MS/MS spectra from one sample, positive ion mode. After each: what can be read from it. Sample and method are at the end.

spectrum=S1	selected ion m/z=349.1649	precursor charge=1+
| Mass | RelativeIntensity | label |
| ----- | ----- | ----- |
| 107.086 | 16 | C8H11+ |
| 119.086 | 14 | C9H11+ |
| 123.081 | 14 | C8H11O+ |
| 157.101 | 17 | C12H13+ |
| 159.117 | 16 | C12H15+ |
| 171.117 | 17 | C13H15+ |
| 183.117 | 14 | C14H15+ |
| 187.112 | 16 | C13H15O+ |
| 197.133 | 14 | C15H17+ |
| 211.112 | 16 | C15H15O+ |
| 215.107 | 14 | C14H15O2+ |
| 225.128 | 19 | C16H17O+ |
| 229.123 | 23 | C15H17O2+ |
| 243.138 | 26 | C16H19O2+ |
| 257.117 | 14 | C16H17O3+ (loss of C3H8O3) |
| 257.154 | 25 | C17H21O2+ (loss of C2H4O4) |
| 271.133 | 29 | C17H19O3+ (loss of C2H6O3) |
| 271.169 | 14 | C18H23O2+ (loss of CH2O4) |
| 285.149 | 32 | C18H21O3+ (loss of CH2O2 + H2O) |
| 285.185 | 18 |  |
| 289.144 | 19 | C17H21O4+ (loss of C2H4O2) |
| 303.160 | 33 | C18H23O4+ (loss of CH2O2) |
| 313.144 | 19 | C19H21O4+ (loss of 2 H2O) |
| 313.181 | 14 |  |
| 317.140 | 14 | C18H21O5+ (loss of CH4O) |
| 331.154 | 40 | C19H23O5+ (loss of H2O) |
| 331.191 | 22 |  |
| 349.164 | 100 | C19H25O6+ precursor |
Assignment: Ion formula C19H25O6+; adduct and structure open. tR 7.3 min.

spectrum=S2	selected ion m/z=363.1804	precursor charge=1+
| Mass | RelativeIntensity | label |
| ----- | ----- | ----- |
| 107.086 | 16 | C8H11+ |
| 133.101 | 15 | C10H13+ |
| 157.101 | 22 | C12H13+ |
| 159.117 | 16 | C12H15+ |
| 171.118 | 18 | C13H15+ |
| 183.117 | 15 | C14H15+ |
| 187.112 | 15 | C13H15O+ |
| 197.133 | 19 | C15H17+ |
| 211.112 | 15 | C15H15O+ |
| 215.107 | 16 | C14H15O2+ |
| 225.127 | 19 | C16H17O+ |
| 229.122 | 18 | C15H17O2+ |
| 239.144 | 23 | C17H19O+ |
| 243.138 | 22 | C16H19O2+ |
| 257.118 | 15 | C16H17O3+ |
| 257.154 | 23 | C17H21O2+ |
| 267.138 | 17 | C18H19O2+ (loss of C2H8O4) |
| 271.134 | 16 | C17H19O3+ (loss of C3H8O3) |
| 271.170 | 27 | C18H23O2+ (loss of C2H4O4) |
| 281.154 | 15 | C19H21O2+ (loss of CH6O4) |
| 285.149 | 32 | C18H21O3+ (loss of C2H6O3) |
| 299.165 | 42 | C19H23O3+ (loss of CH2O2 + H2O) |
| 303.159 | 21 | C18H23O4+ (loss of C2H4O2) |
| 313.144 | 15 | C19H21O4+ (loss of CH6O2) |
| 317.175 | 28 | C19H25O4+ (loss of CH2O2) |
| 327.159 | 31 | C20H23O4+ (loss of 2 H2O) |
| 345.170 | 50 | C20H25O5+ (loss of H2O) |
| 363.181 | 100 | C20H27O6+ precursor |
Assignment: Ion formula C20H27O6+; adduct and structure open. tR 7.3 min.

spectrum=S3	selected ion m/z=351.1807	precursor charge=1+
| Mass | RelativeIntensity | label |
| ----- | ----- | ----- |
| 119.086 | 40 | C9H11+ |
| 145.101 | 39 | C11H13+ |
| 157.101 | 41 | C12H13+ |
| 159.117 | 46 | C12H15+ |
| 171.117 | 44 | C13H15+ |
| 173.097 | 41 | C12H13O+ |
| 185.133 | 37 | C14H17+ |
| 199.112 | 43 | C14H15O+ |
| 203.108 | 36 | C13H15O2+ |
| 213.128 | 44 | C15H17O+ |
| 217.122 | 38 | C14H17O2+ |
| 227.108 | 35 |  |
| 227.143 | 39 | C16H19O+ |
| 231.138 | 37 | C15H19O2+ |
| 245.118 | 39 | C15H17O3+ |
| 245.154 | 41 | C16H21O2+ |
| 255.138 | 42 | C17H19O2+ (loss of C2H8O4) |
| 259.169 | 42 | C17H23O2+ (loss of C2H4O4) |
| 269.154 | 42 | C18H21O2+ (loss of CH6O4) |
| 273.113 | 43 | C16H17O4+ (loss of C3H10O2) |
| 273.149 | 65 | C17H21O3+ (loss of C2H6O3) |
| 287.164 | 78 | C18H23O3+ (loss of CH2O2 + H2O) |
| 301.144 | 38 | C18H21O4+ (loss of CH6O2) |
| 305.175 | 59 | C18H25O4+ (loss of CH2O2) |
| 315.160 | 65 | C19H23O4+ (loss of 2 H2O) |
| 333.133 | 38 |  |
| 333.170 | 87 | C19H25O5+ (loss of H2O) |
| 351.180 | 100 | C19H27O6+ precursor |
Assignment: C19H27O6+; most likely C19H26O6 as [M+H]+. No structure assigned. tR 7.4 min.

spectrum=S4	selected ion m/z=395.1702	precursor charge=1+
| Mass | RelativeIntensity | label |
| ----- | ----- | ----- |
| 107.086 | 22 | C8H11+ |
| 109.065 | 23 | C7H9O+ |
| 119.086 | 30 | C9H11+ |
| 157.102 | 22 | C12H13+ |
| 161.096 | 23 | C11H13O+ |
| 177.091 | 22 | C11H13O2+ |
| 187.112 | 24 | C13H15O+ |
| 203.108 | 23 | C13H15O2+ |
| 211.113 | 22 | C15H15O+ |
| 215.107 | 23 | C14H15O2+ |
| 229.123 | 23 | C15H17O2+ |
| 243.137 | 27 |  |
| 253.123 | 22 | C17H17O2+ |
| 257.119 | 22 |  |
| 257.153 | 23 |  |
| 271.133 | 32 | C17H19O3+ |
| 275.128 | 26 | C16H19O4+ |
| 285.149 | 22 | C18H21O3+ |
| 289.143 | 21 | C17H21O4+ |
| 299.128 | 23 | C18H19O4+ (loss of C2H8O4) |
| 299.165 | 34 | C19H23O3+ (loss of CH4O5) |
| 317.138 | 34 | C18H21O5+ (loss of C2H6O3) |
| 317.175 | 27 | C19H25O4+ (loss of CH2O4) |
| 331.155 | 28 | C19H23O5+ (loss of CH2O2 + H2O) |
| 345.171 | 25 |  |
| 363.144 | 25 | C19H23O7+ (loss of CH4O) |
| 377.155 | 30 |  |
| 395.172 | 100 | C20H27O8+ precursor |
Assignment: C20H27O8+; most likely C20H26O8 as [M+H]+. No structure assigned. tR 7.3 min.

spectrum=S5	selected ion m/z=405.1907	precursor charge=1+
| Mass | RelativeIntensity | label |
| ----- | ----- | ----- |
| 95.049 | 10 | C6H7O+ |
| 109.065 | 11 | C7H9O+ |
| 119.086 | 11 | C9H11+ |
| 123.080 | 11 | C8H11O+ |
| 145.101 | 13 | C11H13+ |
| 157.101 | 11 | C12H13+ |
| 161.097 | 11 | C11H13O+ |
| 171.117 | 12 | C13H15+ |
| 187.112 | 10 | C13H15O+ |
| 195.117 | 10 | C15H15+ |
| 211.112 | 10 | C15H15O+ |
| 229.124 | 9 |  |
| 253.122 | 13 | C17H17O2+ |
| 267.138 | 15 | C18H19O2+ |
| 281.154 | 15 | C19H21O2+ |
| 285.149 | 13 | C18H21O3+ |
| 295.133 | 10 | C19H19O3+ |
| 299.165 | 12 | C19H23O3+ |
| 309.149 | 11 | C20H21O3+ (loss of C2H8O4) |
| 313.144 | 10 | C19H21O4+ (loss of C3H8O3) |
| 327.159 | 20 | C20H23O4+ (loss of C2H6O3) |
| 341.175 | 18 | C21H25O4+ (loss of CH2O2 + H2O) |
| 345.170 | 12 | C20H25O5+ (loss of C2H4O2) |
| 359.187 | 16 | C21H27O5+ (loss of CH2O2) |
| 369.170 | 18 | C22H25O5+ (loss of 2 H2O) |
| 373.168 | 11 |  |
| 387.180 | 27 | C22H27O6+ (loss of H2O) |
| 405.191 | 100 | C22H29O7+ precursor |
Assignment: C22H29O7+; most likely C22H28O7 as [M+H]+. No structure assigned. tR 7.3 min.

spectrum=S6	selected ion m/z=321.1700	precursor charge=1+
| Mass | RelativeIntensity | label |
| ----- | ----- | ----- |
| 107.086 | 20 | C8H11+ |
| 109.065 | 19 | C7H9O+ |
| 119.086 | 20 | C9H11+ |
| 121.101 | 18 | C9H13+ |
| 133.101 | 19 | C10H13+ |
| 145.102 | 19 | C11H13+ |
| 157.101 | 22 | C12H13+ |
| 159.117 | 21 | C12H15+ |
| 171.117 | 20 | C13H15+ |
| 173.096 | 24 | C12H13O+ |
| 173.133 | 23 | C13H17+ |
| 187.112 | 30 | C13H15O+ |
| 197.132 | 19 | C15H17+ |
| 201.091 | 27 | C13H13O2+ |
| 201.128 | 22 | C14H17O+ |
| 215.107 | 24 | C14H15O2+ |
| 215.144 | 27 | C15H19O+ |
| 229.122 | 23 | C15H17O2+ (loss of C3H8O3) |
| 243.102 | 23 | C15H15O3+ (loss of C3H10O2) |
| 243.138 | 32 | C16H19O2+ (loss of C2H6O3) |
| 257.154 | 49 | C17H21O2+ (loss of CH2O2 + H2O) |
| 261.112 | 19 | C15H17O4+ (loss of C3H8O) |
| 261.149 | 45 | C16H21O3+ (loss of C2H4O2) |
| 275.165 | 49 | C17H23O3+ (loss of CH2O2) |
| 285.149 | 31 | C18H21O3+ (loss of 2 H2O) |
| 303.123 | 20 |  |
| 303.159 | 60 | C18H23O4+ (loss of H2O) |
| 321.169 | 100 | C18H25O5+ precursor |
Assignment: Ion formula C18H25O5+; adduct and structure open. tR 7.3 min.

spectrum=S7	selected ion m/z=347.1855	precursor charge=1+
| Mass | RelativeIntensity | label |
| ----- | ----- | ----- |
| 143.085 | 16 | C11H11+ |
| 145.101 | 20 | C11H13+ |
| 157.101 | 24 | C12H13+ |
| 159.117 | 20 | C12H15+ |
| 171.117 | 21 | C13H15+ |
| 183.117 | 16 | C14H15+ |
| 185.096 | 20 | C13H13O+ |
| 187.112 | 17 | C13H15O+ |
| 197.133 | 21 | C15H17+ |
| 199.112 | 18 | C14H15O+ |
| 213.127 | 19 | C15H17O+ |
| 227.107 | 20 | C15H15O2+ |
| 227.143 | 19 | C16H19O+ |
| 241.122 | 26 | C16H17O2+ |
| 241.159 | 16 | C17H21O+ |
| 245.118 | 16 | C15H17O3+ |
| 255.138 | 22 | C17H19O2+ (loss of C3H8O3) |
| 269.118 | 20 | C17H17O3+ (loss of C3H10O2) |
| 269.153 | 27 | C18H21O2+ (loss of C2H6O3) |
| 283.169 | 33 | C19H23O2+ (loss of CH2O2 + H2O) |
| 287.128 | 22 | C17H19O4+ (loss of C3H8O) |
| 287.164 | 19 | C18H23O3+ (loss of C2H4O2) |
| 301.144 | 25 | C18H21O4+ (loss of C2H6O) |
| 301.180 | 39 | C19H25O3+ (loss of CH2O2) |
| 311.165 | 25 | C20H23O3+ (loss of 2 H2O) |
| 329.138 | 24 |  |
| 329.175 | 59 | C20H25O4+ (loss of H2O) |
| 347.186 | 100 | C20H27O5+ precursor |
Assignment: Ion formula C20H27O5+; adduct and structure open. tR 7.3 min.

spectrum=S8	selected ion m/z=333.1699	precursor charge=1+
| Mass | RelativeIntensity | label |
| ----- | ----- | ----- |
| 107.086 | 14 | C8H11+ |
| 145.101 | 18 | C11H13+ |
| 157.101 | 23 | C12H13+ |
| 171.117 | 16 | C13H15+ |
| 173.096 | 15 | C12H13O+ |
| 183.117 | 15 | C14H15+ |
| 185.096 | 16 | C13H13O+ |
| 185.133 | 20 | C14H17+ |
| 187.112 | 15 | C13H15O+ |
| 199.111 | 18 | C14H15O+ |
| 213.092 | 15 | C14H13O2+ |
| 213.128 | 24 | C15H17O+ |
| 227.108 | 18 | C15H15O2+ |
| 227.143 | 19 | C16H19O+ |
| 241.122 | 16 | C16H17O2+ (loss of C3H8O3) |
| 241.159 | 19 | C17H21O+ (loss of C2H4O4) |
| 245.154 | 15 | C16H21O2+ (loss of C3H4O3) |
| 255.138 | 25 | C17H19O2+ (loss of C2H6O3) |
| 259.133 | 15 | C16H19O3+ (loss of C3H6O2) |
| 269.154 | 33 | C18H21O2+ (loss of CH2O2 + H2O) |
| 273.149 | 28 | C17H21O3+ (loss of C2H4O2) |
| 287.129 | 17 | C17H19O4+ (loss of C2H6O) |
| 287.165 | 45 | C18H23O3+ (loss of CH2O2) |
| 297.149 | 21 | C19H21O3+ (loss of 2 H2O) |
| 315.123 | 16 |  |
| 315.159 | 50 | C19H23O4+ (loss of H2O) |
| 315.195 | 15 |  |
| 333.170 | 100 | C19H25O5+ precursor |
Assignment: Ion formula C19H25O5+; adduct and structure open. tR 7.3 min.

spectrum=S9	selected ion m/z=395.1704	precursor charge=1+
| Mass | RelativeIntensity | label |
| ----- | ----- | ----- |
| 107.086 | 22 | C8H11+ |
| 109.065 | 32 | C7H9O+ |
| 119.086 | 23 | C9H11+ |
| 123.081 | 23 | C8H11O+ |
| 171.117 | 21 | C13H15+ |
| 187.112 | 21 | C13H15O+ |
| 215.108 | 22 | C14H15O2+ |
| 229.123 | 30 | C15H17O2+ |
| 243.139 | 28 | C16H19O2+ |
| 253.123 | 22 | C17H17O2+ |
| 257.154 | 30 | C17H21O2+ |
| 271.133 | 35 | C17H19O3+ |
| 285.149 | 25 | C18H21O3+ |
| 299.128 | 24 | C18H19O4+ (loss of C2H8O4) |
| 299.164 | 29 | C19H23O3+ (loss of CH4O5) |
| 303.159 | 22 | C18H23O4+ (loss of C2H4O4) |
| 317.139 | 31 | C18H21O5+ (loss of C2H6O3) |
| 317.175 | 24 | C19H25O4+ (loss of CH2O4) |
| 331.154 | 22 | C19H23O5+ (loss of CH2O2 + H2O) |
| 331.191 | 22 |  |
| 345.171 | 22 |  |
| 349.162 | 21 |  |
| 359.149 | 26 | C20H23O6+ (loss of 2 H2O) |
| 359.186 | 22 |  |
| 363.143 | 28 | C19H23O7+ (loss of CH4O) |
| 377.157 | 25 |  |
| 377.201 | 26 |  |
| 395.170 | 100 | C20H27O8+ precursor |
Assignment: C20H27O8+; most likely C20H26O8 as [M+H]+. No structure assigned. tR 7.4 min.
Candidates for C20H26O8 [M+H]+, with the chance of each: Glaucarubolone, CC1=CC(=O)C(O)C2(C)C1CC1OC(=O)C(O)C3C(C)C(O)C4(O)OCC13C42 0.15; C=C1CC2OC(=O)C(C)C2C(CC(=O)O)(C(=O)OC)C1CCC(C)=CC(=O)O 0.10; CC1COC2C(O)C34C5CC(C(C)(C)C)C36CC(=O)OC6OC4(C(=O)O5)C12O 0.04; none of these 0.71

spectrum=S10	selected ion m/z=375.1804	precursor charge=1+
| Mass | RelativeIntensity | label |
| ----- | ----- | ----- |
| 109.065 | 9 | C7H9O+ |
| 145.101 | 8 | C11H13+ |
| 157.101 | 10 | C12H13+ |
| 171.117 | 11 | C13H15+ |
| 183.116 | 10 | C14H15+ |
| 185.097 | 9 | C13H13O+ |
| 195.117 | 8 | C15H15+ |
| 197.133 | 9 | C15H17+ |
| 209.133 | 9 | C16H17+ |
| 213.128 | 8 | C15H17O+ |
| 215.107 | 10 | C14H15O2+ |
| 223.149 | 8 | C17H19+ |
| 237.128 | 10 | C17H17O+ |
| 241.123 | 11 | C16H17O2+ |
| 251.144 | 8 | C18H19O+ |
| 255.139 | 10 | C17H19O2+ |
| 269.154 | 12 | C18H21O2+ |
| 283.170 | 11 | C19H23O2+ (loss of C2H4O4) |
| 297.149 | 13 | C19H21O3+ (loss of C2H6O3) |
| 311.164 | 13 | C20H23O3+ (loss of CH2O2 + H2O) |
| 315.160 | 15 | C19H23O4+ (loss of C2H4O2) |
| 329.175 | 19 | C20H25O4+ (loss of CH2O2) |
| 339.160 | 9 | C21H23O4+ (loss of 2 H2O) |
| 343.155 | 8 | C20H23O5+ (loss of CH4O) |
| 357.133 | 12 |  |
| 357.171 | 27 | C21H25O5+ (loss of H2O) |
| 357.208 | 9 |  |
| 375.180 | 100 | C21H27O6+ precursor |
Assignment: Ion formula C21H27O6+; adduct and structure open. tR 7.4 min.

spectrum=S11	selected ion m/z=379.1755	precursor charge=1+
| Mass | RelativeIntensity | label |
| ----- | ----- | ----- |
| 157.101 | 18 | C12H13+ |
| 159.117 | 18 | C12H15+ |
| 171.117 | 18 | C13H15+ |
| 173.097 | 17 | C12H13O+ |
| 195.117 | 17 | C15H15+ |
| 199.112 | 22 | C14H15O+ |
| 213.128 | 18 | C15H17O+ |
| 227.108 | 17 | C15H15O2+ |
| 227.143 | 17 | C16H19O+ |
| 241.123 | 20 | C16H17O2+ |
| 255.138 | 26 | C17H19O2+ |
| 259.133 | 27 | C16H19O3+ |
| 269.153 | 21 | C18H21O2+ |
| 273.149 | 32 | C17H21O3+ |
| 283.134 | 31 | C18H19O3+ (loss of C2H8O4) |
| 287.129 | 21 | C17H19O4+ (loss of C3H8O3) |
| 287.164 | 19 | C18H23O3+ (loss of C2H4O4) |
| 297.149 | 18 | C19H21O3+ (loss of CH6O4) |
| 301.144 | 40 | C18H21O4+ (loss of C2H6O3) |
| 315.160 | 28 | C19H23O4+ (loss of CH2O2 + H2O) |
| 319.155 | 19 | C18H23O5+ (loss of C2H4O2) |
| 333.170 | 30 | C19H25O5+ (loss of CH2O2) |
| 343.153 | 19 |  |
| 343.189 | 17 |  |
| 347.148 | 21 |  |
| 361.165 | 45 | C20H25O6+ (loss of H2O) |
| 361.204 | 19 |  |
| 379.175 | 100 | C20H27O7+ precursor |
Assignment: C20H27O7+; most likely C20H26O7 as [M+H]+. No structure assigned. tR 7.4 min.

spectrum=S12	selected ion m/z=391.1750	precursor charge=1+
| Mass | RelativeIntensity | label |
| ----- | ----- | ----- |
| 107.086 | 6 | C8H11+ |
| 119.086 | 6 | C9H11+ |
| 149.024 | 100 | C8H5O3+ |
| 157.101 | 7 | C12H13+ |
| 167.034 | 11 | C8H7O4+ |
| 183.117 | 6 | C14H15+ |
| 211.112 | 6 | C15H15O+ |
| 225.128 | 8 | C16H17O+ |
| 239.143 | 7 | C17H19O+ |
| 253.123 | 7 | C17H17O2+ |
| 267.139 | 9 | C18H19O2+ |
| 271.134 | 7 | C17H19O3+ |
| 281.154 | 6 | C19H21O2+ |
| 285.149 | 9 | C18H21O3+ |
| 295.134 | 6 | C19H19O3+ (loss of C2H8O4) |
| 295.170 | 6 | C20H23O2+ (loss of CH4O5) |
| 299.128 | 6 | C18H19O4+ (loss of C3H8O3) |
| 313.144 | 11 | C19H21O4+ (loss of C2H6O3) |
| 327.159 | 11 | C20H23O4+ (loss of CH2O2 + H2O) |
| 327.197 | 8 |  |
| 331.155 | 8 | C19H23O5+ (loss of C2H4O2) |
| 345.170 | 10 | C20H25O5+ (loss of CH2O2) |
| 355.156 | 5 |  |
| 355.191 | 7 |  |
| 359.149 | 8 | C20H23O6+ (loss of CH4O) |
| 373.163 | 18 |  |
| 373.208 | 9 |  |
| 391.174 | 65 | C21H27O7+ precursor |
Assignment: Ion formula C21H27O7+; adduct and structure open. tR 7.3 min.

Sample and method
Source given for the study: environmental samples
Instrument: Q Exactive
This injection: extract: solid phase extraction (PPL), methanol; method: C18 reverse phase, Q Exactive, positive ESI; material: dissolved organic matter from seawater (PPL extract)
Study: Lab ETNP 2017 and 2018
